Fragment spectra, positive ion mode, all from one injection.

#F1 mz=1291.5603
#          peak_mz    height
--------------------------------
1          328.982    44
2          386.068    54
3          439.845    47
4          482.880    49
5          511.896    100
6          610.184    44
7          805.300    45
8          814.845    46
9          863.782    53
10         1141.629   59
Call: The ion is C59H93KN2NaO25+. Another ion of the same compound would help confirm this. Elutes at 3.1 min.
Peaks:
- m/z 482.880 C6H4KO23+

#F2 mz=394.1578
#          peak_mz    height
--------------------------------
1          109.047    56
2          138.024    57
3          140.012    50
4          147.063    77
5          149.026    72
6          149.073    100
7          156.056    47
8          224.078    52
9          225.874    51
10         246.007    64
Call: The ion is C21H26ClFNO3+. Another ion of the same compound would help confirm this. Elutes at 4.0 min.
Peaks:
- m/z 149.073 C7H14ClO+

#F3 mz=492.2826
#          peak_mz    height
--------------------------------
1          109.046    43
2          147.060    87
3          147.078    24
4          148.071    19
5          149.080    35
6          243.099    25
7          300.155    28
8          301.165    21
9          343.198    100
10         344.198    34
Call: C30H35F2N3O, seen as [M+H]+; assigned to Lidoflazine, Cc1cccc(C)c1NC(=O)CN1CCN(CCCC(c2ccc(F)cc2)c2ccc(F)cc2)CC1. Class: Benzene and substituted derivatives. Elutes at 4.7 min.
Possible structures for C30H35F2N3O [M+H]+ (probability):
- 100% Lidoflazine, Cc1cccc(C)c1NC(=O)CN1CCN(CCCC(c2ccc(F)cc2)c2ccc(F)cc2)CC1
- 0% not listed
Peaks:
- m/z 243.099 C16H13F2+
- m/z 300.155 C19H20F2N+ (C11H16N2O lost)
- m/z 343.198 C21H25F2N2+ (C9H11NO lost)
- m/z 344.198 C24H26NO+ (C6H10F2N2 lost)

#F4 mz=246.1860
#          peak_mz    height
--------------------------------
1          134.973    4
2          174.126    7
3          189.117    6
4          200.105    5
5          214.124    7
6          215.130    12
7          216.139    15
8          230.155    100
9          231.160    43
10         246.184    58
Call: C16H24NO+; most likely C16H23NO as [M+H]+. No structure assigned. Elutes at 6.5 min.
Possible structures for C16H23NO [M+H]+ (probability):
- 33% 5,7-ditert-butyl-2-methyl-1,3-benzoxazole, Cc1nc2cc(C(C)(C)C)cc(C(C)(C)C)c2o1
- 4% 6,8-ditert-butyl-2H-pyrano[2,3-c]pyridine, CC(C)(C)c1cc2c(c(C(C)(C)C)n1)OCC=C2
- 63% not listed
Peaks:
- m/z 174.126 C12H16N+ (C4H8O lost)
- m/z 216.139 C14H18NO+ (C2H6 lost)
- m/z 230.155 C15H20NO+ (CH4 lost)
- m/z 246.184 precursor

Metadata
Instrument: maXis
Preparation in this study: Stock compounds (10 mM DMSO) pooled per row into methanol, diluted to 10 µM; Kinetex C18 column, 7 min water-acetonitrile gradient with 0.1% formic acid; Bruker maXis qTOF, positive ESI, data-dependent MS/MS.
This injection: extract: methanol; run type: standard; dose: 10 µM
Study: NIH Pharmacologically Active Library
Repository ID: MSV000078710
